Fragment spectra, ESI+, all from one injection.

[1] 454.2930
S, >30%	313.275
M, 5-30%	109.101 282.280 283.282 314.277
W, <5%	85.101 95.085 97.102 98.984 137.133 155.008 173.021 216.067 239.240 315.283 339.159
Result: LPE 16:0, C21H44NO7P, [M+H]+; lysophosphatidylethanolamine by its class-specific fragments. The spectrum gives chain length, not branching or attachment site. RT 6.9 min.
Peak formulas, by exact mass: m/z 109.101 C8H13+; m/z 282.280 C18H36NO+; m/z 313.275 C19H37O3+

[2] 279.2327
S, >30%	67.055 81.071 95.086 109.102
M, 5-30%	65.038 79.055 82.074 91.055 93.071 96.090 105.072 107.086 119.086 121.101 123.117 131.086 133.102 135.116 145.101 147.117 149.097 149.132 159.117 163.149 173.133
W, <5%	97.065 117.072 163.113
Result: Ion formula C18H31O2+; adduct and structure open. Class: Fatty Acyls. Estimated probability 1.00. RT 7.0 min.
Peak formulas, by exact mass: m/z 65.038 C5H5+; m/z 67.055 C5H7+; m/z 79.055 C6H7+; m/z 81.071 C6H9+; m/z 91.055 C7H7+; m/z 93.071 C7H9+; m/z 95.086 C7H11+; m/z 97.065 C6H9O+; m/z 107.086 C8H11+; m/z 109.102 C8H13+; m/z 119.086 C9H11+; m/z 121.101 C9H13+; m/z 123.117 C9H15+; m/z 131.086 C10H11+; m/z 133.102 C10H13+; m/z 145.101 C11H13+; m/z 147.117 C11H15+; m/z 149.097 C10H13O+; m/z 163.113 C11H15O+; m/z 163.149 C12H19+

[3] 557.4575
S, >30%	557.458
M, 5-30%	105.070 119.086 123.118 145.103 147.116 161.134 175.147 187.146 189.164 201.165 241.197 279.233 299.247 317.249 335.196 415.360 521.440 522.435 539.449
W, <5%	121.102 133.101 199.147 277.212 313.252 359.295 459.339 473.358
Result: Ion formula C36H61O4+; adduct and structure open. Estimated probability 0.97. RT 7.1 min.
Peak formulas, by exact mass: m/z 105.070 C8H9+; m/z 119.086 C9H11+; m/z 121.102 C9H13+; m/z 123.118 C9H15+; m/z 133.101 C10H13+; m/z 161.134 C12H17+; m/z 189.164 C14H21+; m/z 201.165 C15H21+; m/z 241.197 C18H25+; m/z 279.233 C18H31O2+; m/z 317.249 C21H33O2+; m/z 359.295 C24H39O2+; m/z 415.360 C28H47O2+; m/z 521.440 C36H57O2+ loss of 2 H2O; m/z 539.449 C36H59O3+ loss of H2O; m/z 557.458 precursor

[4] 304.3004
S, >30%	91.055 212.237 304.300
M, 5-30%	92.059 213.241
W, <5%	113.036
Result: Benzododecinium, CCCCCCCCCCCC[N+](C)(C)Cc1ccccc1 or a close isomer (C21H38N, [M]+). Class: Benzene and substituted derivatives. Estimated probability 0.96. RT 6.8 min.
Peak formulas, by exact mass: m/z 91.055 C7H7+; m/z 212.237 C14H30N+ loss of C7H8; m/z 304.300 precursor
Possible structures for C21H38N [M]+ (probability): 96% Benzododecinium, CCCCCCCCCCCC[N+](C)(C)Cc1ccccc1; 4% other

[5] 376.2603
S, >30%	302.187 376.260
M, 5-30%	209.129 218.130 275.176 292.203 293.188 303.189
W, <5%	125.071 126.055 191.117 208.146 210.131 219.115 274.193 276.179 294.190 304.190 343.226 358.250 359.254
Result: Ion formula C21H34N3O3+; adduct and structure open. Class: Benzene and substituted derivatives. Estimated probability 0.94. RT 6.1 min.
Peak formulas, by exact mass: m/z 125.071 C6H9N2O+; m/z 126.055 C6H8NO2+; m/z 208.146 C11H18N3O+; m/z 209.129 C11H17N2O2+; m/z 218.130 C12H16N3O+; m/z 219.115 C12H15N2O2+; m/z 274.193 C16H24N3O+; m/z 275.176 C16H23N2O2+; m/z 292.203 C16H26N3O2+ loss of C5H8O; m/z 293.188 C16H25N2O3+ loss of C5H9N; m/z 302.187 C17H24N3O2+ loss of C4H10O; m/z 358.250 C21H32N3O2+ loss of H2O; m/z 376.260 precursor

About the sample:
Source: Homo sapiens
Mass spectrometer: maXis
Sample: mdd onset: Before HIV; material: blood plasma; clinical group: HIV+, Lifetime MDD
Project: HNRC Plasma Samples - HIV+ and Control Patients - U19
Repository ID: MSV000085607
